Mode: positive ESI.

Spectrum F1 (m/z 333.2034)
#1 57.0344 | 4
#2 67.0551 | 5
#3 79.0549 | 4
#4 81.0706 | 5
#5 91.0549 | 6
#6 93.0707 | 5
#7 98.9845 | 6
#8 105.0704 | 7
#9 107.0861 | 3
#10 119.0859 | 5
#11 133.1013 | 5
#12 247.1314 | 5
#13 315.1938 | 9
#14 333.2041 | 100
Ion C18H30NaO4+, likely [M+Na]+ of C18H30O4; structure open. Collision energy 27.5.
Peak assignments: 333.2041 = C18H30NaO4+ (precursor); 315.1938 = C18H28NaO3+ (H2O lost); 247.1314 = C13H20NaO3+ (C5H10O lost); 133.1013 = C10H13+; 119.0859 = C9H11+; 107.0861 = C8H11+; 105.0704 = C8H9+; 93.0707 = C7H9+; 91.0549 = C7H7+; 81.0706 = C6H9+; 79.0549 = C6H7+; 67.0551 = C5H7+; 57.0344 = C3H5O+

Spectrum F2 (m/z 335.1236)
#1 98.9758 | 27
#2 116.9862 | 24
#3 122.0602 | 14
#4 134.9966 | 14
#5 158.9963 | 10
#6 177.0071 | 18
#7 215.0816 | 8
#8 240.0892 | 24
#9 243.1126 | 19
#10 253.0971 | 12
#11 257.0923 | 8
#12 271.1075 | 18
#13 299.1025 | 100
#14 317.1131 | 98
Ion C16H19N2O6+, likely [M+H]+ of C16H18N2O6; structure open. Collision energy 27.5.
Peak assignments: 317.1131 = C16H17N2O5+ (H2O lost); 299.1025 = C16H15N2O4+ (2 H2O lost); 271.1075 = C15H15N2O3+ (CH2O2 + H2O lost); 257.0923 = C14H13N2O3+ (C2H6O3 lost); 253.0971 = C15H13N2O2+ (CH6O4 lost); 243.1126 = C14H15N2O2+ (C2H4O4 lost); 240.0892 = C14H12N2O2+•; 215.0816 = C12H11N2O2+ (C4H8O4 lost); 122.0602 = C7H8NO+

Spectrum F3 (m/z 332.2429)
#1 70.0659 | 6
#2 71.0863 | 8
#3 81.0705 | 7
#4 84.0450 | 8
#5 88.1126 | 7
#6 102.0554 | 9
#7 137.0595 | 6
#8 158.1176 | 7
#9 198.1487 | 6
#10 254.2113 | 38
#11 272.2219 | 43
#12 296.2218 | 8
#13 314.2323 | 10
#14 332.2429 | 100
Ion C17H34NO5+, likely [M+H]+ of C17H33NO5; structure open. Collision energy 27.5.
Peak assignments: 332.2429 = C17H34NO5+ (precursor); 272.2219 = C15H30NO3+ (C2H4O2 lost); 254.2113 = C15H28NO2+ (C2H6O3 lost); 198.1487 = C11H20NO2+ (C6H14O3 lost); 158.1176 = C8H16NO2+ (C9H18O3 lost); 137.0595 = C8H9O2+ (C9H25NO3 lost); 102.0554 = C4H8NO2+; 88.1126 = C5H14N+; 84.0450 = C4H6NO+; 81.0705 = C6H9+; 71.0863 = C5H11+; 70.0659 = C4H8N+

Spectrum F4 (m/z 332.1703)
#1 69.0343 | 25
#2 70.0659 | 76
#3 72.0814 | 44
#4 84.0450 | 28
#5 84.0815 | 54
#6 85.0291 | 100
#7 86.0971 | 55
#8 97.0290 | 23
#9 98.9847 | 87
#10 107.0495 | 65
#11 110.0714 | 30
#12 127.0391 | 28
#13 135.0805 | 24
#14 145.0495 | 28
Composition C15H26NO7+; not identified further. Collision energy 27.5.
Peak assignments: 145.0495 = C6H9O4+ (C9H17NO3 lost); 135.0805 = C9H11O+ (C6H15NO6 lost); 127.0391 = C6H7O3+; 107.0495 = C7H7O+; 97.0290 = C5H5O2+; 85.0291 = C4H5O2+; 69.0343 = C4H5O+

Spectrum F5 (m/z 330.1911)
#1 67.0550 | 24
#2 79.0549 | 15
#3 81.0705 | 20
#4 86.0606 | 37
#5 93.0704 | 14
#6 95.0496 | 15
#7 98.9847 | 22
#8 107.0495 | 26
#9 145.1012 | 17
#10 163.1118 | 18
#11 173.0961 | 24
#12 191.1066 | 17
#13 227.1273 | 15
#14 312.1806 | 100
Ion C16H28NO6+, likely [M+H]+ of C16H27NO6; structure open. Collision energy 27.5.
Peak assignments: 312.1806 = C16H26NO5+ (H2O lost); 173.0961 = C12H13O+ (C4H15NO5 lost); 163.1118 = C11H15O+ (C5H13NO5 lost); 145.1012 = C11H13+ (C5H15NO6 lost); 107.0495 = C7H7O+; 95.0496 = C6H7O+; 93.0704 = C7H9+; 86.0606 = C4H8NO+; 81.0705 = C6H9+; 79.0549 = C6H7+; 67.0550 = C5H7+

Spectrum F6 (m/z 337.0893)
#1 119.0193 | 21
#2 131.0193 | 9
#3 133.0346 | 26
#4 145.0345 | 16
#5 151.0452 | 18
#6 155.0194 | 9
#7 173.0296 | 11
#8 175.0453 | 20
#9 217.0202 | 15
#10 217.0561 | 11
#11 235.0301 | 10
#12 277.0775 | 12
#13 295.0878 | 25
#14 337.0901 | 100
Unknown. Collision energy 27.5.

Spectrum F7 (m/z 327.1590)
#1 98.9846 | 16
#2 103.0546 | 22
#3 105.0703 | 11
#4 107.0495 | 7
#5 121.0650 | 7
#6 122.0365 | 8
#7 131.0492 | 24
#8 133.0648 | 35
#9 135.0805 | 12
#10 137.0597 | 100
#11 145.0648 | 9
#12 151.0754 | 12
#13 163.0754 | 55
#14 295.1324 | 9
Composition C20H23O4+; not identified further. Collision energy 27.5.
Peak assignments: 163.0754 = C10H11O2+ (C10H12O2 lost); 151.0754 = C9H11O2+ (C11H12O2 lost); 145.0648 = C10H9O+ (C10H14O3 lost); 137.0597 = C8H9O2+ (C12H14O2 lost); 135.0805 = C9H11O+ (C11H12O3 lost); 133.0648 = C9H9O+ (C11H14O3 lost); 131.0492 = C9H7O+ (C11H16O3 lost); 121.0650 = C8H9O+; 107.0495 = C7H7O+; 105.0703 = C8H9+; 103.0546 = C8H7+
Possible structures (probability): Secoisolariciresinol, COc1cc(CC(CO)C(CO)Cc2ccc(O)c(OC)c2)ccc1O as [M+H-2H2O]+: 0.30; COc1ccc2c(c1)CC(C1COc3ccc(OC)cc3C1)CO2 as [M+H]+: 0.03; none of these: 0.67

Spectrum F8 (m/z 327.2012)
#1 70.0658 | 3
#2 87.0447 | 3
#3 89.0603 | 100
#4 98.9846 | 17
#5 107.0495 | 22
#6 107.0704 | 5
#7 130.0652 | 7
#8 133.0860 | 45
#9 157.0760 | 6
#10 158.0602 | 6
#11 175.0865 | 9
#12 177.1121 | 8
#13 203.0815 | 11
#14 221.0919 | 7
[M+H]+ of C14H30O8: heptaethylene glycol, OCCOCCOCCOCCOCCOCCOCCO. Likely class: Organooxygen compounds. Collision energy 27.5.
Peak assignments: 177.1121 = C8H17O4+ from *CCOCCOCCOCCO; 133.0860 = C6H13O3+ from *CCOCCOCCO; 107.0704 = C4H11O3+ from *OCCOCCO; 107.0495 = C7H7O+; 89.0603 = C4H9O2+ from *CCOCCO
Possible structures for C14H30O8 [M+H]+ (probability): heptaethylene glycol, OCCOCCOCCOCCOCCOCCOCCO: 0.92; none of these: 0.08

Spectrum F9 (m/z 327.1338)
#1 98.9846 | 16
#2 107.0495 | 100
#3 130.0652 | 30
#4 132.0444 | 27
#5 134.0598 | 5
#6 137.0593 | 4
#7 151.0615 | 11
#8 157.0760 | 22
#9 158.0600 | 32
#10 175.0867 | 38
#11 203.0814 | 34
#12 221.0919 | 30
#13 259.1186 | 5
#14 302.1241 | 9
Ion C18H19N2O4+, likely [M+H]+ of C18H18N2O4; structure open. Collision energy 27.5.
Peak assignments: 221.0919 = C11H13N2O3+ (C7H6O lost); 203.0814 = C11H11N2O2+ (C7H8O2 lost); 175.0867 = C10H11N2O+ (C8H8O3 lost); 158.0600 = C10H8NO+ (C8H11NO3 lost); 157.0760 = C10H9N2+ (C8H10O4 lost); 134.0598 = C8H8NO+ (C10H11NO3 lost); 132.0444 = C8H6NO+ (C10H13NO3 lost); 130.0652 = C9H8N+ (C9H11NO4 lost); 107.0495 = C7H7O+

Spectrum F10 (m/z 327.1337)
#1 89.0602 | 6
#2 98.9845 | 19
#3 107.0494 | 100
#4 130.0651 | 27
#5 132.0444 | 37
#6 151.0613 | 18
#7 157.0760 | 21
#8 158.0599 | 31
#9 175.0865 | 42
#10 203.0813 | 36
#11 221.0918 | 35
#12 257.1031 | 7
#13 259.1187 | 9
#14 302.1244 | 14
Ion C18H19N2O4+, likely [M+H]+ of C18H18N2O4; structure open. Collision energy 27.5.
Peak assignments: 221.0918 = C11H13N2O3+ (C7H6O lost); 203.0813 = C11H11N2O2+ (C7H8O2 lost); 175.0865 = C10H11N2O+ (C8H8O3 lost); 158.0599 = C10H8NO+ (C8H11NO3 lost); 157.0760 = C10H9N2+ (C8H10O4 lost); 132.0444 = C8H6NO+ (C10H13NO3 lost); 130.0651 = C9H8N+ (C9H11NO4 lost); 107.0494 = C7H7O+

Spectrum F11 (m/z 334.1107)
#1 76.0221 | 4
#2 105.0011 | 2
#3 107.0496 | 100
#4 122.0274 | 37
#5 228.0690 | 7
Ion C17H20NO4S+, likely [M+H]+ of C17H19NO4S; structure open. Likely class: Carboxylic acids and derivatives. Collision energy 27.5.
Peak assignments: 228.0690 = C10H14NO3S+ (C7H6O lost); 122.0274 = C3H8NO2S+; 107.0496 = C7H7O+

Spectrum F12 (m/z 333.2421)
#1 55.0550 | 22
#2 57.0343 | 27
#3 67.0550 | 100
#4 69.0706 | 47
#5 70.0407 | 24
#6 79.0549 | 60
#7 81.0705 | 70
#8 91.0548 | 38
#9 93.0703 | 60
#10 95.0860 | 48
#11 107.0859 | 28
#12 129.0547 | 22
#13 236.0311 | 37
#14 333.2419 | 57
Composition C21H33O3+; not identified further. Collision energy 27.5.
Peak assignments: 333.2419 = C21H33O3+ (precursor); 129.0547 = C6H9O3+; 107.0859 = C8H11+; 95.0860 = C7H11+; 93.0703 = C7H9+; 91.0548 = C7H7+; 81.0705 = C6H9+; 79.0549 = C6H7+; 69.0706 = C5H9+; 67.0550 = C5H7+; 57.0343 = C3H5O+; 55.0550 = C4H7+

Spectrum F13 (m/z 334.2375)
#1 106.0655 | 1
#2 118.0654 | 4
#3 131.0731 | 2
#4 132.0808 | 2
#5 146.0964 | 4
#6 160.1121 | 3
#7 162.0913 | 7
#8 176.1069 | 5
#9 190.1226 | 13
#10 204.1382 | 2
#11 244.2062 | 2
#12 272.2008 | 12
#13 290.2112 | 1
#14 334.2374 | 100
Composition C20H32NO3+; not identified further. Collision energy 27.5.
Peak assignments: 334.2374 = C20H32NO3+ (precursor); 272.2008 = C18H26NO+ (C2H6O2 lost); 244.2062 = C17H26N+ (C3H6O3 lost); 204.1382 = C13H18NO+ (C7H14O2 lost); 190.1226 = C12H16NO+ (C8H16O2 lost); 176.1069 = C11H14NO+ (C9H18O2 lost); 162.0913 = C10H12NO+ (C10H20O2 lost); 160.1121 = C11H14N+ (C9H18O3 lost); 146.0964 = C10H12N+ (C10H20O3 lost); 132.0808 = C9H10N+; 131.0731 = C9H9N+•; 118.0654 = C8H8N+; 106.0655 = C7H8N+

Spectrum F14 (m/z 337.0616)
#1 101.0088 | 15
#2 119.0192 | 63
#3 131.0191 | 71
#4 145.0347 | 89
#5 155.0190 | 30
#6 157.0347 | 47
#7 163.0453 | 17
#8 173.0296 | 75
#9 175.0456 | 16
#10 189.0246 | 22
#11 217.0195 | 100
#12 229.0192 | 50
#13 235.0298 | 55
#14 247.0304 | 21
No confident match or formula. Collision energy 27.5.

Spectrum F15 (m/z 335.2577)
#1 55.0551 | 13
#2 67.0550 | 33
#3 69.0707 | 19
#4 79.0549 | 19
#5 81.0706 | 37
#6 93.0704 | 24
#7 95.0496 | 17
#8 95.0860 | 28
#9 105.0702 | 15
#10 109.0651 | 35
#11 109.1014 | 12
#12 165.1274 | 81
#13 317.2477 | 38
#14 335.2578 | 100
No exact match. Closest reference: FA 18:4 ([M+H]+ 277.2162), shifted by +58.0419 (+C3H6O). 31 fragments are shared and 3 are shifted. That gives C21H34O3 ([M+H]+). The link is tentative. Collision energy 27.5.
Peak assignments: 335.2578 = C21H35O3+ (precursor); 317.2477 = C21H33O2+ (H2O lost); 165.1274 = C11H17O+ (C10H18O2 lost); 109.1014 = C8H13+; 109.0651 = C7H9O+; 105.0702 = C8H9+; 95.0860 = C7H11+; 95.0496 = C6H7O+; 93.0704 = C7H9+; 81.0706 = C6H9+; 79.0549 = C6H7+; 69.0707 = C5H9+; 67.0550 = C5H7+; 55.0551 = C4H7+

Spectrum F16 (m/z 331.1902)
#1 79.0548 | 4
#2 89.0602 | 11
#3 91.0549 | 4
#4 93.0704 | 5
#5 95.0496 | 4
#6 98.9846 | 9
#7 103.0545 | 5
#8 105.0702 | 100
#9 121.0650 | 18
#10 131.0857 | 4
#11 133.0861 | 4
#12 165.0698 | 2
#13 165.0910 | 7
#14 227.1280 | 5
Ion C20H27O4+, likely [M+H]+ of C20H26O4; structure open. Collision energy 27.5.
Peak assignments: 227.1280 = C12H19O4+ (C8H8 lost); 165.0910 = C10H13O2+ (C10H14O2 lost); 131.0857 = C10H11+; 121.0650 = C8H9O+; 105.0702 = C8H9+; 103.0545 = C8H7+; 93.0704 = C7H9+; 91.0549 = C7H7+; 79.0548 = C6H7+

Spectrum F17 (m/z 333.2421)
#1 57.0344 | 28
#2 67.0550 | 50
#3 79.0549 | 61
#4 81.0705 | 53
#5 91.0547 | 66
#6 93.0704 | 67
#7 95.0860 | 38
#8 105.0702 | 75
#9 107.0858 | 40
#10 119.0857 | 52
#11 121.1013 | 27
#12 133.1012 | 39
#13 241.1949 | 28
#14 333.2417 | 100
Level 3: related to the [M+H]+ ion of Androsterone, CC12CCC3C(CCC4CC(O)CCC43C)C1CCC2=O, with +C2H2O (+42.0106 Da). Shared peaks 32, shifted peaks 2. Likely C21H32O3, observed as [M+H]+. The scaffold is a hypothesis. Collision energy 27.5.
Peak assignments: 333.2417 = C21H33O3+ (precursor); 133.1012 = C10H13+; 121.1013 = C9H13+; 119.0857 = C9H11+; 107.0858 = C8H11+; 105.0702 = C8H9+; 95.0860 = C7H11+; 93.0704 = C7H9+; 91.0547 = C7H7+; 81.0705 = C6H9+; 79.0549 = C6H7+; 67.0550 = C5H7+

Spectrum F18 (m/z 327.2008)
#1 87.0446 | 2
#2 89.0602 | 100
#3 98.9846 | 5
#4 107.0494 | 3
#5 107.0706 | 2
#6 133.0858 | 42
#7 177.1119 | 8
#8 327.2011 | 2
[M+H]+ of C14H30O8: heptaethylene glycol, OCCOCCOCCOCCOCCOCCOCCO. Collision energy 27.5.
Peak assignments: 327.2011 = C14H31O8+ (precursor); 177.1119 = C8H17O4+ from *CCOCCOCCOCCO; 133.0858 = C6H13O3+ from *CCOCCOCCO; 89.0602 = C4H9O2+ from *CCOCCO
Possible structures for C14H30O8 [M+H]+ (probability): heptaethylene glycol, OCCOCCOCCOCCOCCOCCOCCO: 0.97; none of these: 0.03

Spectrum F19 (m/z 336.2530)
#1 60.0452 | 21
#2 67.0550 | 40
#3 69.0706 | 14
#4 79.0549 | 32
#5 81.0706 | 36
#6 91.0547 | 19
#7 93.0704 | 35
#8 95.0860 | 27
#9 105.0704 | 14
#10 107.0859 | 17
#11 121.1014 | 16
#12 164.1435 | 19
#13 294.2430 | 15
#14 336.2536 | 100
Composition C20H34NO3+; not identified further. Collision energy 27.5.
Peak assignments: 336.2536 = C20H34NO3+ (precursor); 294.2430 = C18H32NO2+ (C2H2O lost); 164.1435 = C11H18N+ (C9H16O3 lost); 121.1014 = C9H13+; 107.0859 = C8H11+; 105.0704 = C8H9+; 95.0860 = C7H11+; 93.0704 = C7H9+; 91.0547 = C7H7+; 81.0706 = C6H9+; 79.0549 = C6H7+; 69.0706 = C5H9+; 67.0550 = C5H7+; 60.0452 = C2H6NO+

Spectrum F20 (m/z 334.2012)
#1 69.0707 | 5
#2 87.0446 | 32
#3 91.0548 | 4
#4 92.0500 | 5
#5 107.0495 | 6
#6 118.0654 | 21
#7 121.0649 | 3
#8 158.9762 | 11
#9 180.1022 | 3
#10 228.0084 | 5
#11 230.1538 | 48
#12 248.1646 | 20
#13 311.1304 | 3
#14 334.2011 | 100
Composition C19H28NO4+; not identified further. Collision energy 27.5.
Peak assignments: 334.2011 = C19H28NO4+ (precursor); 248.1646 = C15H22NO2+ (C4H6O2 lost); 230.1538 = C15H20NO+ (C4H8O3 lost); 180.1022 = C10H14NO2+ (C9H14O2 lost); 121.0649 = C8H9O+; 118.0654 = C8H8N+; 107.0495 = C7H7O+; 92.0500 = C6H6N+; 91.0548 = C7H7+; 87.0446 = C4H7O2+; 69.0707 = C5H9+

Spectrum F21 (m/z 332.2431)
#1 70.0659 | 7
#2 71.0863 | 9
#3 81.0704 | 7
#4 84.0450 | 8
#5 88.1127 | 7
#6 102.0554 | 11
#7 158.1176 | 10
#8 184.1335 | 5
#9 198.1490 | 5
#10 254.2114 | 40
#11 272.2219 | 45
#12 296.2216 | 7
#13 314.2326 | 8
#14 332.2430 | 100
Ion C17H34NO5+, likely [M+H]+ of C17H33NO5; structure open. Collision energy 27.5.
Peak assignments: 332.2430 = C17H34NO5+ (precursor); 314.2326 = C17H32NO4+ (H2O lost); 272.2219 = C15H30NO3+ (C2H4O2 lost); 254.2114 = C15H28NO2+ (C2H6O3 lost); 198.1490 = C11H20NO2+ (C6H14O3 lost); 184.1335 = C10H18NO2+ (C7H16O3 lost); 158.1176 = C8H16NO2+ (C9H18O3 lost); 102.0554 = C4H8NO2+; 88.1127 = C5H14N+; 84.0450 = C4H6NO+; 81.0704 = C6H9+; 71.0863 = C5H11+; 70.0659 = C4H8N+

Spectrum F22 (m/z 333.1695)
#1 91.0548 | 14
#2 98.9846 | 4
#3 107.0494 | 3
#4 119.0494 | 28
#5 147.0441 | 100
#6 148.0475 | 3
Composition C19H25O5+; not identified further. Collision energy 27.5.
Peak assignments: 147.0441 = C9H7O2+ (C10H18O3 lost); 119.0494 = C8H7O+; 91.0548 = C7H7+

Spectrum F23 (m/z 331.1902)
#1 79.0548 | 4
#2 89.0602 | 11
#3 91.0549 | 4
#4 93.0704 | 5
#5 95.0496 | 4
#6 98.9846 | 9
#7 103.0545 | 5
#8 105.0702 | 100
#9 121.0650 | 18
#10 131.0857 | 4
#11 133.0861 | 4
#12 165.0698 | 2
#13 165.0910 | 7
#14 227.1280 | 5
Ion C20H27O4+, likely [M+H]+ of C20H26O4; structure open. Collision energy 27.5.
Peak assignments: 227.1280 = C12H19O4+ (C8H8 lost); 165.0910 = C10H13O2+ (C10H14O2 lost); 131.0857 = C10H11+; 121.0650 = C8H9O+; 105.0702 = C8H9+; 103.0545 = C8H7+; 93.0704 = C7H9+; 91.0549 = C7H7+; 79.0548 = C6H7+

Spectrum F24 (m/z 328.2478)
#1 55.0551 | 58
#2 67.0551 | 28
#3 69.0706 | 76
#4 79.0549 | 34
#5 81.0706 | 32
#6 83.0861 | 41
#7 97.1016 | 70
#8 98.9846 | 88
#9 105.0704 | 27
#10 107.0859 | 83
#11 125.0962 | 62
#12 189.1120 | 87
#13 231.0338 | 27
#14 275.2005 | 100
Composition C18H34NO4+; not identified further. Collision energy 27.5.
Peak assignments: 275.2005 = C18H27O2+ (2 H2O + NH3 lost); 189.1120 = C9H17O4+ (C9H17N lost); 125.0962 = C8H13O+; 107.0859 = C8H11+; 105.0704 = C8H9+; 97.1016 = C7H13+; 83.0861 = C6H11+; 81.0706 = C6H9+; 79.0549 = C6H7+; 69.0706 = C5H9+; 67.0551 = C5H7+; 55.0551 = C4H7+

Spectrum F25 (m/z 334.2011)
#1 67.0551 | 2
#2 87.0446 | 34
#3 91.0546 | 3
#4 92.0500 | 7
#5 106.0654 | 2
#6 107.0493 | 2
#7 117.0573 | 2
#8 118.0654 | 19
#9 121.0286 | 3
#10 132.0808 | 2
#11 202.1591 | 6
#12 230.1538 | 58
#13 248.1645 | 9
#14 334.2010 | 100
Composition C19H28NO4+; not identified further. Collision energy 27.5.
Peak assignments: 334.2010 = C19H28NO4+ (precursor); 248.1645 = C15H22NO2+ (C4H6O2 lost); 230.1538 = C15H20NO+ (C4H8O3 lost); 202.1591 = C14H20N+ (C5H8O4 lost); 132.0808 = C9H10N+; 121.0286 = C7H5O2+; 118.0654 = C8H8N+; 107.0493 = C7H7O+; 92.0500 = C6H6N+; 91.0546 = C7H7+; 87.0446 = C4H7O2+

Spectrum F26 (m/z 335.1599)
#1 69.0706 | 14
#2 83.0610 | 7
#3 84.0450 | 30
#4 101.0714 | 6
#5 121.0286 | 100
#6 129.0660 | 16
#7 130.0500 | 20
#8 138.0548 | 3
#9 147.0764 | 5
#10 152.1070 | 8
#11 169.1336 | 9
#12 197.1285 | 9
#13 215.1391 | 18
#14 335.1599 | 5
Ion C17H23N2O5+, likely [M+H]+ of C17H22N2O5; structure open. Collision energy 27.5.
Peak assignments: 335.1599 = C17H23N2O5+ (precursor); 215.1391 = C10H19N2O3+ (C7H4O2 lost); 197.1285 = C10H17N2O2+ (C7H6O3 lost); 169.1336 = C9H17N2O+ (C8H6O4 lost); 152.1070 = C9H14NO+ (C8H9NO4 lost); 147.0764 = C5H11N2O3+ (C12H12O2 lost); 130.0500 = C5H8NO3+; 129.0660 = C5H9N2O2+; 121.0286 = C7H5O2+; 101.0714 = C4H9N2O+; 84.0450 = C4H6NO+; 83.0610 = C4H7N2+; 69.0706 = C5H9+

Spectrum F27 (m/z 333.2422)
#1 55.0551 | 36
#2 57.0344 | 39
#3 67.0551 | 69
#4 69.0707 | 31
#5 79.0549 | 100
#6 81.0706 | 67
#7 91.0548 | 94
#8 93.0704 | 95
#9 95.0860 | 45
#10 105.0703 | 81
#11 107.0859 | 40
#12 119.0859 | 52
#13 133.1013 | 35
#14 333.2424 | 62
Composition C21H33O3+; not identified further. Collision energy 27.5.
Peak assignments: 333.2424 = C21H33O3+ (precursor); 133.1013 = C10H13+; 119.0859 = C9H11+; 107.0859 = C8H11+; 105.0703 = C8H9+; 95.0860 = C7H11+; 93.0704 = C7H9+; 91.0548 = C7H7+; 81.0706 = C6H9+; 79.0549 = C6H7+; 69.0707 = C5H9+; 67.0551 = C5H7+; 57.0344 = C3H5O+; 55.0551 = C4H7+

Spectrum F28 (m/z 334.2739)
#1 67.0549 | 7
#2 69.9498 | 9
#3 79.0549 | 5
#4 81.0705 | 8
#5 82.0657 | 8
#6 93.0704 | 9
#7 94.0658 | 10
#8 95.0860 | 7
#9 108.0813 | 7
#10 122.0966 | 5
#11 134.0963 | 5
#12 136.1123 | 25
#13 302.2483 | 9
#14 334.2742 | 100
Composition C21H36NO2+; not identified further. Collision energy 27.5.
Peak assignments: 334.2742 = C21H36NO2+ (precursor); 302.2483 = C20H32NO+ (CH4O lost); 136.1123 = C9H14N+ (C12H22O2 lost); 134.0963 = C9H12N+; 122.0966 = C8H12N+; 108.0813 = C7H10N+; 95.0860 = C7H11+; 94.0658 = C6H8N+; 93.0704 = C7H9+; 82.0657 = C5H8N+; 81.0705 = C6H9+; 79.0549 = C6H7+; 67.0549 = C5H7+

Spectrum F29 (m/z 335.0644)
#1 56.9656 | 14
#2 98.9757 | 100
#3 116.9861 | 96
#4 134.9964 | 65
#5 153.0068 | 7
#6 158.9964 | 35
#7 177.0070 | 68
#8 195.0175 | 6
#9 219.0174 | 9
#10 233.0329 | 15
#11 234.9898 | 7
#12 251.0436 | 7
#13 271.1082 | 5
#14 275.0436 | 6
No annotation. Collision energy 27.5.

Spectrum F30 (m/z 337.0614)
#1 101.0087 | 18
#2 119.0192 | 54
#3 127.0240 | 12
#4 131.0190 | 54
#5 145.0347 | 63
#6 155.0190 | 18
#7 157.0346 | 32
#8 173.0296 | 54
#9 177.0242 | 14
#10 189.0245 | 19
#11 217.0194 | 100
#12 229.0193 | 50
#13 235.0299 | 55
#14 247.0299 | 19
No confident match or formula. Collision energy 27.5.

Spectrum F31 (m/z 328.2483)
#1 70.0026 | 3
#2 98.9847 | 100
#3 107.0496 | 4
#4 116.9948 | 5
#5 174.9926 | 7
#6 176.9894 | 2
Unassigned. Collision energy 27.5.

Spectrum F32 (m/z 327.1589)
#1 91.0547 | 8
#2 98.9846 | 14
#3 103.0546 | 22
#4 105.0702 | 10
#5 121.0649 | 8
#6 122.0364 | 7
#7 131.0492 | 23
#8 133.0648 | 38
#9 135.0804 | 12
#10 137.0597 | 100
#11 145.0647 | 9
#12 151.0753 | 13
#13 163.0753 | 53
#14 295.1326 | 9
Composition C20H23O4+; not identified further. Collision energy 27.5.
Peak assignments: 163.0753 = C10H11O2+ (C10H12O2 lost); 151.0753 = C9H11O2+ (C11H12O2 lost); 145.0647 = C10H9O+ (C10H14O3 lost); 137.0597 = C8H9O2+ (C12H14O2 lost); 135.0804 = C9H11O+ (C11H12O3 lost); 133.0648 = C9H9O+ (C11H14O3 lost); 131.0492 = C9H7O+ (C11H16O3 lost); 121.0649 = C8H9O+; 105.0702 = C8H9+; 103.0546 = C8H7+; 91.0547 = C7H7+
Possible structures (probability): Secoisolariciresinol, COc1cc(CC(CO)C(CO)Cc2ccc(O)c(OC)c2)ccc1O as [M+H-2H2O]+: 0.30; COc1ccc2c(c1)CC(C1COc3ccc(OC)cc3C1)CO2 as [M+H]+: 0.03; none of these: 0.67

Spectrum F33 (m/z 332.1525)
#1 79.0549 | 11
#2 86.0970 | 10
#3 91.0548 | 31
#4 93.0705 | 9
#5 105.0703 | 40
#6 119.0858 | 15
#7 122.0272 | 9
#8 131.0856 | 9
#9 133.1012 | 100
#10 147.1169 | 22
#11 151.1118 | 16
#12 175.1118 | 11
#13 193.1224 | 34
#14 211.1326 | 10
Ion C15H26NO5S+, likely [M+H]+ of C15H25NO5S; structure open. Collision energy 27.5.
Peak assignments: 211.1326 = C12H19O3+ (C3H7NO2S lost); 193.1224 = C12H17O2+ (C3H9NO3S lost); 175.1118 = C12H15O+ (C3H11NO4S lost); 151.1118 = C10H15O+ (C5H11NO4S lost); 147.1169 = C11H15+ (C4H11NO5S lost); 133.1012 = C10H13+ (C5H13NO5S lost); 131.0856 = C10H11+; 122.0272 = C3H8NO2S+; 119.0858 = C9H11+; 105.0703 = C8H9+; 93.0705 = C7H9+; 91.0548 = C7H7+; 86.0970 = C5H12N+; 79.0549 = C6H7+

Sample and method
Source given for the study: Cucurbita moschata
Instrument: Q Exactive
Project: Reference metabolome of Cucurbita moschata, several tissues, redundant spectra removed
